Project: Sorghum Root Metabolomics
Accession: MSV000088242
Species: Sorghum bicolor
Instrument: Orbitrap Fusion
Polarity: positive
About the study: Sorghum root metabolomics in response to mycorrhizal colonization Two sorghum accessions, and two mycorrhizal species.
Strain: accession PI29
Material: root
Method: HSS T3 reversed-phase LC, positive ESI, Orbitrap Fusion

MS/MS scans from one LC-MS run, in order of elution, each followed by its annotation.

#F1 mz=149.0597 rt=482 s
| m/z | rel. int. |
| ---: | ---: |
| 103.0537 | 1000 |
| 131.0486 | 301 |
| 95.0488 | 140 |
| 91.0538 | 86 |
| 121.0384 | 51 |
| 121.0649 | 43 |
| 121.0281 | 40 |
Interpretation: Ion formula C9H9O2+; adduct and structure open. Confidence 1.00.
Assigned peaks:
m/z 131.0486 C9H7O+ (H2O lost)
m/z 121.0649 C8H9O+ (CO lost)
m/z 121.0281 C7H5O2+ (C2H4 lost)
m/z 103.0537 C8H7+ (CH2O2 lost)
m/z 95.0488 C6H7O+ (C3H2O lost)
m/z 91.0538 C7H7+ (C2H2O2 lost)

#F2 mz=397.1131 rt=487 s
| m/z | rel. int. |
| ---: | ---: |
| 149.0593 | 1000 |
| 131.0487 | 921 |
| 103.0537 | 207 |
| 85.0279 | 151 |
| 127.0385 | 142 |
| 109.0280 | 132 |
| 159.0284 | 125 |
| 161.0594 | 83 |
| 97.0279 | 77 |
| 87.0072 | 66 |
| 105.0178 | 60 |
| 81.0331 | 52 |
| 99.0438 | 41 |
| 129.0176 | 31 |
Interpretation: Likely formula C18H20O10 ([M+H]+, ion C18H21O10+). Confidence 0.75.
Assigned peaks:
m/z 161.0594 C10H9O2+
m/z 159.0284 C6H7O5+
m/z 149.0593 C9H9O2+
m/z 131.0487 C9H7O+
m/z 127.0385 C6H7O3+
m/z 109.0280 C6H5O2+
m/z 105.0178 C3H5O4+
m/z 103.0537 C8H7+
m/z 99.0438 C5H7O2+
m/z 97.0279 C5H5O2+
m/z 87.0072 C3H3O3+
m/z 85.0279 C4H5O2+
m/z 81.0331 C5H5O+
Possible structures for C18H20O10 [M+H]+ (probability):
O=C(O)CC(=O)OCC1OC(OC(=O)C=Cc2ccccc2)C(O)C(O)C1O (in silico) (17%)
something else (83%)

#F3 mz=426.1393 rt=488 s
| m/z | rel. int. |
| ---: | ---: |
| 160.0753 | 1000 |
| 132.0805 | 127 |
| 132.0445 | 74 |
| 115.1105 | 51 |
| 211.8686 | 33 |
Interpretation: Ion formula C19H24NO10+; adduct and structure open. Confidence 0.97.
Assigned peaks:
m/z 160.0753 C10H10NO+
m/z 132.0805 C9H10N+
m/z 132.0445 C8H6NO+
m/z 115.1105 C7H15O+

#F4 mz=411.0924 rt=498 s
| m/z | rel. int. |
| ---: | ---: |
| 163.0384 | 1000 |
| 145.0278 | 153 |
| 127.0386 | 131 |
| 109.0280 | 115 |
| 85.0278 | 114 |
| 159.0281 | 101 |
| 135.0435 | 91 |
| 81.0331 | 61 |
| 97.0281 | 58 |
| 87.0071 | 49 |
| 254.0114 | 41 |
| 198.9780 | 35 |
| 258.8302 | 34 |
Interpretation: Ion formula C18H19O11+; adduct and structure open. Confidence 0.99.
Assigned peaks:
m/z 163.0384 C9H7O3+
m/z 159.0281 C6H7O5+
m/z 145.0278 C9H5O2+
m/z 135.0435 C8H7O2+
m/z 127.0386 C6H7O3+
m/z 109.0280 C6H5O2+
m/z 97.0281 C5H5O2+
m/z 87.0071 C3H3O3+
m/z 85.0278 C4H5O2+
m/z 81.0331 C5H5O+

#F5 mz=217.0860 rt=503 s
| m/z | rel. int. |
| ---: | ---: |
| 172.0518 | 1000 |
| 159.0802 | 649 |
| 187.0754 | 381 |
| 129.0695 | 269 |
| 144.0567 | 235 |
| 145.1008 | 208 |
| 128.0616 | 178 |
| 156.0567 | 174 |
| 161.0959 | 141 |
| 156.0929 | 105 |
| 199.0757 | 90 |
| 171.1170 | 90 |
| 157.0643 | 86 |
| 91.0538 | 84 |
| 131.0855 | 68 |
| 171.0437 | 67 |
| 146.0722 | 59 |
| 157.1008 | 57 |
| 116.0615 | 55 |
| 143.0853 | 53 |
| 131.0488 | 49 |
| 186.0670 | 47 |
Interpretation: Ion formula C13H13O3+; adduct and structure open. Confidence 1.00.
Assigned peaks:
m/z 199.0757 C13H11O2+ (H2O lost)
m/z 187.0754 C12H11O2+ (CH2O lost)
m/z 172.0518 C11H8O2+•
m/z 171.0437 C11H7O2+ (C2H6O lost)
m/z 161.0959 C11H13O+ (C2O2 lost)
m/z 159.0802 C11H11O+ (C2H2O2 lost)
m/z 157.0643 C11H9O+ (C2H4O2 lost)
m/z 156.0929 C12H12+•
m/z 156.0567 C11H8O+•
m/z 145.1008 C11H13+ (C2O3 lost)
m/z 144.0567 C10H8O+•
m/z 143.0853 C11H11+ (C2H2O3 lost)
m/z 131.0855 C10H11+ (C3H2O3 lost)
m/z 131.0488 C9H7O+ (C4H6O2 lost)
m/z 129.0695 C10H9+ (C3H4O3 lost)
m/z 128.0616 C10H8+•
m/z 91.0538 C7H7+

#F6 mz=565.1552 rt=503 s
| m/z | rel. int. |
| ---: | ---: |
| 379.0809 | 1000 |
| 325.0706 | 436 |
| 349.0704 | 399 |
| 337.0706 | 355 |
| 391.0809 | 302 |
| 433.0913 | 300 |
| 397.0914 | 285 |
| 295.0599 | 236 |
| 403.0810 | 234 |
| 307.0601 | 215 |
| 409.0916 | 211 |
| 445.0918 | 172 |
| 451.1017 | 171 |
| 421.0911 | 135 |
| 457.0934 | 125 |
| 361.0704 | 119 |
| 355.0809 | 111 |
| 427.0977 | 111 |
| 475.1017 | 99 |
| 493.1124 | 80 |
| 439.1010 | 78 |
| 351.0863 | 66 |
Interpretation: Level 2: Isoschaftoside | C26H28O14 | [M+H]+ | O=c1cc(-c2ccc(O)cc2)oc2c(C3OC(CO)C(O)C(O)C3O)c(O)c(C3OCC(O)C(O)C3O)c(O)c12.
Assigned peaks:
m/z 475.1017 C26H19O9+ (H10O5 lost)
m/z 451.1017 C24H19O9+
m/z 439.1010 C23H19O9+
m/z 433.0913 C24H17O8+
m/z 421.0911 C23H17O8+
m/z 403.0810 C23H15O7+
m/z 397.0914 C21H17O8+
m/z 355.0809 C19H15O7+
m/z 325.0706 C18H13O6+
m/z 307.0601 C18H11O5+
m/z 295.0599 C17H11O5+

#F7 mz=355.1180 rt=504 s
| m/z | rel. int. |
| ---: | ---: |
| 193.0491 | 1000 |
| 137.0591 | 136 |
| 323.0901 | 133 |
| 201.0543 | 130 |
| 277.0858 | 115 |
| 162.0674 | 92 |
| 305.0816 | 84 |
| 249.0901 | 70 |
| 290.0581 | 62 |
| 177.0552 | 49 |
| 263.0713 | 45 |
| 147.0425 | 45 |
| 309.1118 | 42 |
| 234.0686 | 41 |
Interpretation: Ion formula C20H19O6+; adduct and structure open. Confidence 0.98.
Assigned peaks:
m/z 323.0901 C19H15O5+ (CH4O lost)
m/z 309.1118 C19H17O4+ (CH2O2 lost)
m/z 277.0858 C18H13O3+ (C2H6O3 lost)
m/z 249.0901 C17H13O2+
m/z 201.0543 C12H9O3+
m/z 193.0491 C10H9O4+
m/z 137.0591 C8H9O2+
Possible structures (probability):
COc1cc(C2Oc3c(OC)cc(C=CC=O)cc3C2C=O)ccc1O as [M+H]+ (7%)
COC(=O)C=Cc1ccc2c(c1)OC(CO)C(c1ccc(O)c(OC)c1)O2 as [M+H-H2O]+ (6%)
something else (87%)

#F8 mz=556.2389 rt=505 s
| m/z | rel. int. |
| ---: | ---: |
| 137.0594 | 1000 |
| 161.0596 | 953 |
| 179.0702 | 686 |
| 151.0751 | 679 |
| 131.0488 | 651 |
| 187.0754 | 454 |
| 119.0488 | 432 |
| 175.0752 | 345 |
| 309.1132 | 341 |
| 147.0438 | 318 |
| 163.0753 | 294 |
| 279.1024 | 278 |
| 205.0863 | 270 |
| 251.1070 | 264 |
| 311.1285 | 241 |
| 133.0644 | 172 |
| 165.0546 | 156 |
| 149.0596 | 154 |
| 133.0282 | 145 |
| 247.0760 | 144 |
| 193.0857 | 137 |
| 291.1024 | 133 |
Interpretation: Ion formula C26H38NO12+; adduct and structure open. Confidence 1.00.
Assigned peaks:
m/z 291.1024 C22H13N+•
m/z 279.1024 C21H13N+•
m/z 193.0857 C11H13O3+
m/z 187.0754 C12H11O2+
m/z 179.0702 C10H11O3+
m/z 175.0752 C11H11O2+
m/z 165.0546 C9H9O3+
m/z 163.0753 C10H11O2+
m/z 161.0596 C10H9O2+
m/z 151.0751 C9H11O2+
m/z 149.0596 C9H9O2+
m/z 147.0438 C9H7O2+
m/z 137.0594 C8H9O2+
m/z 133.0644 C9H9O+
m/z 133.0282 C8H5O2+
m/z 131.0488 C9H7O+
m/z 119.0488 C8H7O+

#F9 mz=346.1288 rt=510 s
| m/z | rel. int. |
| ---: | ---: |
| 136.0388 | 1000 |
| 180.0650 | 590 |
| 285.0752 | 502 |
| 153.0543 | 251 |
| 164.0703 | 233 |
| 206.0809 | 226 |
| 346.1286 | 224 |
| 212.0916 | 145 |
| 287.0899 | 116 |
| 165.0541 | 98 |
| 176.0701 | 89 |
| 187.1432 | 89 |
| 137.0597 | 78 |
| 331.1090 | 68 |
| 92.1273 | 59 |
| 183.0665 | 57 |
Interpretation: Likely formula C18H19NO6 ([M+H]+, ion C18H20NO6+). Confidence 0.75.
Assigned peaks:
m/z 346.1286 C18H20NO6+ (precursor)
m/z 287.0899 C16H15O5+ (C2H5NO lost)
m/z 285.0752 C16H13O5+ (C2H7NO lost)
m/z 212.0916 C10H14NO4+
m/z 206.0809 C11H12NO3+
m/z 180.0650 C9H10NO3+
m/z 176.0701 C10H10NO2+
m/z 165.0541 C9H9O3+
m/z 164.0703 C9H10NO2+
m/z 153.0543 C8H9O3+
m/z 137.0597 C8H9O2+
m/z 136.0388 C7H6NO2+

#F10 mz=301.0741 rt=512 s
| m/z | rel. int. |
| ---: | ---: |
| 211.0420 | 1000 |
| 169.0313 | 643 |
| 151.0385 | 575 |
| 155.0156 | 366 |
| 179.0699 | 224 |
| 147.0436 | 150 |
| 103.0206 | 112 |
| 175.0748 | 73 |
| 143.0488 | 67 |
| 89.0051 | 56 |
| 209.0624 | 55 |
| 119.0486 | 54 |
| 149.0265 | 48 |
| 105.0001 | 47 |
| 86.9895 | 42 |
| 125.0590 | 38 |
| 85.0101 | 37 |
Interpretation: Ion formula C13H17O6S+; adduct and structure open. Confidence 0.99.
Assigned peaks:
m/z 211.0420 C10H11O3S+ (C3H6O3 lost)
m/z 209.0624 C11H13O2S+ (C2H4O4 lost)
m/z 179.0699 C10H11O3+
m/z 175.0748 C11H11O2+
m/z 169.0313 C8H9O2S+
m/z 155.0156 C7H7O2S+
m/z 151.0385 C8H7O3+
m/z 149.0265 C5H9O3S+
m/z 147.0436 C9H7O2+
m/z 143.0488 C10H7O+
m/z 119.0486 C8H7O+
m/z 105.0001 C3H5O2S+
m/z 103.0206 C4H7OS+
m/z 89.0051 C3H5OS+
m/z 86.9895 C3H3OS+

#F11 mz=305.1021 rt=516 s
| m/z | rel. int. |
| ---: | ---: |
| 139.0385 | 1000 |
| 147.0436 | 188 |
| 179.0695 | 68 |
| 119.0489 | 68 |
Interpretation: Likely formula C16H16O6 ([M+H]+, ion C16H17O6+). Confidence 1.00.
Assigned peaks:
m/z 179.0695 C10H11O3+
m/z 147.0436 C9H7O2+
m/z 139.0385 C7H7O3+
m/z 119.0489 C8H7O+
Possible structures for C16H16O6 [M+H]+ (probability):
Meciadanol, COC1Cc2c(O)cc(O)cc2OC1c1ccc(O)c(O)c1 (27%)
Symplocosidin, COc1cc(C2Oc3cc(O)cc(O)c3CC2O)ccc1O (17%)
4'-O-Methylcatechin, COc1ccc(C2Oc3cc(O)cc(O)c3CC2O)cc1O (12%)
COC1(c2ccc(O)c(O)c2)CCc2c(O)cc(O)cc2O1 (3%)
something else (41%)

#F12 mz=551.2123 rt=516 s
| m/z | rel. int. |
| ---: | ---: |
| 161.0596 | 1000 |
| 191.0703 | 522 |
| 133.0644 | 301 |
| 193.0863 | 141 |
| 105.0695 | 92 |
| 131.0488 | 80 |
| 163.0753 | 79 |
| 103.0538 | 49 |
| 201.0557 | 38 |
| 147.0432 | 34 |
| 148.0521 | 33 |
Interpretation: Ion formula C27H35O12+; adduct and structure open. Confidence 1.00.
Assigned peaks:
m/z 193.0863 C11H13O3+
m/z 191.0703 C11H11O3+
m/z 163.0753 C10H11O2+
m/z 161.0596 C10H9O2+
m/z 133.0644 C9H9O+
m/z 131.0488 C9H7O+
m/z 105.0695 C8H9+
m/z 103.0538 C8H7+

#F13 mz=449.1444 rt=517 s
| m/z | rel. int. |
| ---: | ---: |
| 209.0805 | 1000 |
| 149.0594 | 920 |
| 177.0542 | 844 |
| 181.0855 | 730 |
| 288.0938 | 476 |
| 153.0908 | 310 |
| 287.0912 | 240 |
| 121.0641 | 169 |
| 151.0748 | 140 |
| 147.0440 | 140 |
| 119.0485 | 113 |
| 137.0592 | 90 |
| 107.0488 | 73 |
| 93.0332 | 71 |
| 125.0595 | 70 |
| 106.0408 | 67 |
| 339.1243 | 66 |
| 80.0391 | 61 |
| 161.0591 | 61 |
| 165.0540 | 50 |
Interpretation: Likely formula C22H24O10 ([M+H]+, ion C22H25O10+). Confidence 0.72.
Assigned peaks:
m/z 287.0912 C16H15O5+
m/z 209.0805 C11H13O4+
m/z 181.0855 C10H13O3+
m/z 177.0542 C10H9O3+
m/z 165.0540 C9H9O3+
m/z 161.0591 C10H9O2+
m/z 153.0908 C9H13O2+
m/z 151.0748 C9H11O2+
m/z 149.0594 C9H9O2+
m/z 147.0440 C9H7O2+
m/z 137.0592 C8H9O2+
m/z 125.0595 C7H9O2+
m/z 121.0641 C8H9O+
m/z 119.0485 C8H7O+
m/z 107.0488 C7H7O+
m/z 93.0332 C6H5O+

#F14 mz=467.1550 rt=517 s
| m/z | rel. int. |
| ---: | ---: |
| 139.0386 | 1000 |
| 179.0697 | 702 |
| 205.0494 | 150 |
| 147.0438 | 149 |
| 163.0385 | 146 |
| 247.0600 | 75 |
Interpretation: Ion formula C22H27O11+; adduct and structure open. Confidence 1.00.
Assigned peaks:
m/z 247.0600 C13H11O5+
m/z 205.0494 C11H9O4+
m/z 179.0697 C10H11O3+
m/z 163.0385 C9H7O3+
m/z 147.0438 C9H7O2+
m/z 139.0386 C7H7O3+

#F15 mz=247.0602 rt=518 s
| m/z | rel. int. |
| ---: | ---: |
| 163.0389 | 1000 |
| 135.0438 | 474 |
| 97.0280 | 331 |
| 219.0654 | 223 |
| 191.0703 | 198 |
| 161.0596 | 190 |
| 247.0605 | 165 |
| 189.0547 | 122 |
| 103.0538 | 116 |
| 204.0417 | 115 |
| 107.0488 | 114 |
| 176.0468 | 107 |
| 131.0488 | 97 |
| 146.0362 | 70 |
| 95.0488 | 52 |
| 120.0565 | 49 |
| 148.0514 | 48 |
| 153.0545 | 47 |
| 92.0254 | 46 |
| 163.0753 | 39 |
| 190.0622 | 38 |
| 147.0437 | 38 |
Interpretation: Ion formula C13H11O5+; adduct and structure open. Confidence 1.00.
Assigned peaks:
m/z 247.0605 C13H11O5+ (precursor)
m/z 219.0654 C12H11O4+ (CO lost)
m/z 204.0417 C11H8O4+•
m/z 191.0703 C11H11O3+ (C2O2 lost)
m/z 189.0547 C11H9O3+ (C2H2O2 lost)
m/z 176.0468 C10H8O3+•
m/z 163.0389 C9H7O3+ (C4H4O2 lost)
m/z 161.0596 C10H9O2+ (C3H2O3 lost)
m/z 135.0438 C8H7O2+
m/z 131.0488 C9H7O+
m/z 107.0488 C7H7O+
m/z 103.0538 C8H7+
m/z 97.0280 C5H5O2+
m/z 95.0488 C6H7O+

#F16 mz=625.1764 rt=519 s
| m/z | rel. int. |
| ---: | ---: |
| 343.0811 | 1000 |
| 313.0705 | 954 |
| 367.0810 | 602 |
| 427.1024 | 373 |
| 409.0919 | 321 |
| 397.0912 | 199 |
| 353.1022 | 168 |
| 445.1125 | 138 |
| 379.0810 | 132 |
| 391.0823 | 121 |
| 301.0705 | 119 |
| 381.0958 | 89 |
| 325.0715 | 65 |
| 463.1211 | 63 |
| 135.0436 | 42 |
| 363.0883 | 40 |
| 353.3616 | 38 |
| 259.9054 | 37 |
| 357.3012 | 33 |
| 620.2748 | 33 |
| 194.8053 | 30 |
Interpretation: Ion formula C28H33O16+; adduct and structure open. Likely class: Flavonoids. Confidence 1.00.
Assigned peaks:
m/z 463.1211 C22H23O11+
m/z 445.1125 C22H21O10+
m/z 397.0912 C21H17O8+
m/z 381.0958 C21H17O7+
m/z 367.0810 C20H15O7+
m/z 343.0811 C18H15O7+
m/z 313.0705 C17H13O6+
m/z 301.0705 C16H13O6+
m/z 135.0436 C8H7O2+

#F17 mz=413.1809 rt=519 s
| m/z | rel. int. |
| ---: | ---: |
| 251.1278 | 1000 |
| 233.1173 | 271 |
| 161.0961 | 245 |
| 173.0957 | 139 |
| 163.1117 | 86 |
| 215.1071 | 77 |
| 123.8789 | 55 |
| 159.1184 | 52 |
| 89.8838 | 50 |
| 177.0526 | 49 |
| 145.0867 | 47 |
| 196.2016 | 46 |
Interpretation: Likely formula C20H28O9 ([M+H]+, ion C20H29O9+). Confidence 0.92.
Assigned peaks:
m/z 251.1278 C14H19O4+
m/z 233.1173 C14H17O3+
m/z 173.0957 C12H13O+
m/z 163.1117 C11H15O+
m/z 161.0961 C11H13O+

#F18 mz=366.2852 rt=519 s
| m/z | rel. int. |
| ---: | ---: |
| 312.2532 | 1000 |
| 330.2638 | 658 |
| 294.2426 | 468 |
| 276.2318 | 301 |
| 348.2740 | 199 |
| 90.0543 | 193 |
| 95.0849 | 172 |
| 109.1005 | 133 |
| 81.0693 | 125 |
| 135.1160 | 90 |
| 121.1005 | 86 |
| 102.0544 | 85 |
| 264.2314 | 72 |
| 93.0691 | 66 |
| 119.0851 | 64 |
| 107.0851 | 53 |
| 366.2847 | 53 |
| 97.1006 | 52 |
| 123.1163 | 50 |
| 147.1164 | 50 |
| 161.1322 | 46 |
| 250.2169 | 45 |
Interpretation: Ion formula C18H40NO6+; adduct and structure open. Confidence 0.98.
Assigned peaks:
m/z 366.2847 C18H40NO6+ (precursor)
m/z 348.2740 C18H38NO5+ (H2O lost)
m/z 330.2638 C18H36NO4+ (2 H2O lost)
m/z 312.2532 C18H34NO3+ (3 H2O lost)
m/z 294.2426 C18H32NO2+ (H8O4 lost)
m/z 276.2318 C18H30NO+ (H10O5 lost)
m/z 264.2314 C17H30NO+
m/z 161.1322 C12H17+
m/z 147.1164 C11H15+
m/z 135.1160 C10H15+
m/z 123.1163 C9H15+
m/z 121.1005 C9H13+
m/z 119.0851 C9H11+
m/z 109.1005 C8H13+
m/z 107.0851 C8H11+
m/z 102.0544 C4H8NO2+
m/z 97.1006 C7H13+
m/z 95.0849 C7H11+
m/z 93.0691 C7H9+
m/z 90.0543 C3H8NO2+
m/z 81.0693 C6H9+

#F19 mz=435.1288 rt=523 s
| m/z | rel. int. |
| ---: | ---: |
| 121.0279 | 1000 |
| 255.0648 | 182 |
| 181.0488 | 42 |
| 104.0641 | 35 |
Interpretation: Ion formula C21H23O10+; adduct and structure open. Confidence 0.95.
Assigned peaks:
m/z 255.0648 C15H11O4+
m/z 181.0488 C9H9O4+
m/z 121.0279 C7H5O2+

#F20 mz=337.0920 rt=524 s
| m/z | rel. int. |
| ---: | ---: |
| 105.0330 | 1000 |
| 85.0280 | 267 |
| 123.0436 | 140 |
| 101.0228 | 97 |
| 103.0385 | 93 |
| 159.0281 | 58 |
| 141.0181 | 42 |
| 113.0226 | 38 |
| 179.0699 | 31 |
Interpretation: Tentative composition C16H17O8+. Confidence 0.85.
Assigned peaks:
m/z 159.0281 C6H7O5+
m/z 141.0181 C6H5O4+
m/z 123.0436 C7H7O2+
m/z 105.0330 C7H5O+
m/z 103.0385 C4H7O3+
m/z 101.0228 C4H5O3+
m/z 85.0280 C4H5O2+

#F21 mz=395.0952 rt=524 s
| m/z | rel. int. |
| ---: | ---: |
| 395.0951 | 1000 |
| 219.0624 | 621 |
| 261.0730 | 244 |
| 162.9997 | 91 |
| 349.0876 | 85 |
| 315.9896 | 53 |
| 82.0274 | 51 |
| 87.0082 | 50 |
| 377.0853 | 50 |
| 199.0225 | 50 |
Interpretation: C16H20O10, [M+Na]+: 6-(3-benzoyloxy-2-hydroxypropoxy)-3,4,5-trihydroxyoxane-2-carboxylic acid or an isomer (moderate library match). O=C(OCC(O)COC1OC(C(=O)O)C(O)C(O)C1O)c1ccccc1. (Organooxygen compounds).
Assigned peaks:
m/z 395.0951 C16H20NaO10+ (precursor)
m/z 349.0876 C15H18NaO8+ (CH2O2 lost)
m/z 261.0730 C12H14NaO5+
m/z 219.0624 C10H12NaO4+
m/z 199.0225 C8H7O6+
m/z 162.9997 C6H4NaO4+

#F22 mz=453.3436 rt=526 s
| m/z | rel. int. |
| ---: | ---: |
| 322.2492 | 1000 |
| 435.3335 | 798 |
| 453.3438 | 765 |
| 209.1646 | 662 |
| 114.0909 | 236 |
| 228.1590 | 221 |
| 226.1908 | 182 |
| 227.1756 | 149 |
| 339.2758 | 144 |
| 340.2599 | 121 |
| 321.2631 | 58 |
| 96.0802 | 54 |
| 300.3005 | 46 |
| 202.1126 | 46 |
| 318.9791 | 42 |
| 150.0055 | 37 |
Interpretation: Ion formula C24H45N4O4+; adduct and structure open. Confidence 0.98.
Assigned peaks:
m/z 453.3438 C24H45N4O4+ (precursor)
m/z 322.2492 C20H34O3+•
m/z 321.2631 C18H33N4O+
m/z 300.3005 C17H38N3O+
m/z 228.1590 C12H22NO3+
m/z 227.1756 C12H23N2O2+
m/z 226.1908 C12H24N3O+
m/z 209.1646 C12H21N2O+
m/z 114.0909 C6H12NO+
m/z 96.0802 C6H10N+

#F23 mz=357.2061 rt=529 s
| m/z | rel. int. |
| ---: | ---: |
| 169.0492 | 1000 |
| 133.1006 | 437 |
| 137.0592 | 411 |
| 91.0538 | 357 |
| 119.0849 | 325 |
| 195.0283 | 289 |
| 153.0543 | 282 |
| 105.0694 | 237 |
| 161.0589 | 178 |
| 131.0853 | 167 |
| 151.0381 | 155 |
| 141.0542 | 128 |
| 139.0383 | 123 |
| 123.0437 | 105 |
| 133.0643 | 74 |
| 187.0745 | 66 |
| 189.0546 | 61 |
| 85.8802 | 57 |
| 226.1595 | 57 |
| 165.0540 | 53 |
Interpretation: Ion formula C22H29O4+; adduct and structure open. Likely class: Prenol lipids. Confidence 1.00.
Assigned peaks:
m/z 189.0546 C11H9O3+
m/z 187.0745 C12H11O2+
m/z 169.0492 C8H9O4+
m/z 165.0540 C9H9O3+
m/z 161.0589 C10H9O2+
m/z 153.0543 C8H9O3+
m/z 151.0381 C8H7O3+
m/z 141.0542 C7H9O3+
m/z 139.0383 C7H7O3+
m/z 137.0592 C8H9O2+
m/z 133.1006 C10H13+
m/z 133.0643 C9H9O+
m/z 131.0853 C10H11+
m/z 123.0437 C7H7O2+
m/z 119.0849 C9H11+
m/z 105.0694 C8H9+
m/z 91.0538 C7H7+
Possible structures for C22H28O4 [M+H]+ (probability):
C=C1CCCC23OC4=C(CC2(C)C(C)CCC13C)C(=O)C(OC)=CC4=O (6%)
Neodactyloquinone, C=C1CCCC2C1(C)CCC1(C)CC3=C(OC21C)C(=O)C=C(OC)C3=O (4%)
C=C1CCCC2=C1C(C)CC(C)C2(C)CC1=C(O)C(=O)C=C(OC)C1=O (4%)
COC1=CC(=O)C2=C(CC3(C)C(C)CCC45CC4(C)CCCC35O2)C1=O (3%)
something else (83%)

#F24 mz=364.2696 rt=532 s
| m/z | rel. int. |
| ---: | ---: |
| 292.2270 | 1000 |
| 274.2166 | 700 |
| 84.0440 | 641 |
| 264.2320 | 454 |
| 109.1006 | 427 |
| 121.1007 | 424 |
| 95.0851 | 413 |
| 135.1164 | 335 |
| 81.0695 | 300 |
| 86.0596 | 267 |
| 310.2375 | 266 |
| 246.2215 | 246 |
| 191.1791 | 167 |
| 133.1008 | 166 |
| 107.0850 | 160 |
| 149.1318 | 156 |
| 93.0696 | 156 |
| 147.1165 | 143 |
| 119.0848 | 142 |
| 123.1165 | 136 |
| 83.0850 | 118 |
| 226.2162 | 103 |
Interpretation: Likely formula C18H37NO6 ([M+H]+, ion C18H38NO6+). Confidence 0.98.
Assigned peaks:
m/z 310.2375 C18H32NO3+ (3 H2O lost)
m/z 292.2270 C18H30NO2+ (H8O4 lost)
m/z 274.2166 C18H28NO+ (H10O5 lost)
m/z 264.2320 C17H30NO+
m/z 246.2215 C17H28N+
m/z 226.2162 C14H28NO+
m/z 191.1791 C14H23+
m/z 149.1318 C11H17+
m/z 147.1165 C11H15+
m/z 135.1164 C10H15+
m/z 133.1008 C10H13+
m/z 123.1165 C9H15+
m/z 121.1007 C9H13+
m/z 119.0848 C9H11+
m/z 109.1006 C8H13+
m/z 107.0850 C8H11+
m/z 95.0851 C7H11+
m/z 93.0696 C7H9+
m/z 86.0596 C4H8NO+
m/z 84.0440 C4H6NO+
m/z 83.0850 C6H11+
m/z 81.0695 C6H9+
Possible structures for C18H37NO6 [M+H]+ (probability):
OCCCC(O)CCCCCCCCC(O)C1NC(CO)C(O)C1O (23%)
OCCCCC(O)CCCCCCCC(O)C1NC(CO)C(O)C1O (in silico) (6%)
OCCCC(O)C(O)CCCCCCCCC1NC(CO)C(O)C1O (4%)
something else (67%)

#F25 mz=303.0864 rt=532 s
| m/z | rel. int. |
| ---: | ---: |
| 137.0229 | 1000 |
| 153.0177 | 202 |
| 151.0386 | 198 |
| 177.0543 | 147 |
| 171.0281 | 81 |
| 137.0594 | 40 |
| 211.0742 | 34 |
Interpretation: Likely formula C16H14O6 ([M+H]+, ion C16H15O6+). Confidence 0.99.
Assigned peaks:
m/z 177.0543 C10H9O3+
m/z 171.0281 C7H7O5+
m/z 153.0177 C7H5O4+
m/z 151.0386 C8H7O3+
m/z 137.0229 C7H5O3+
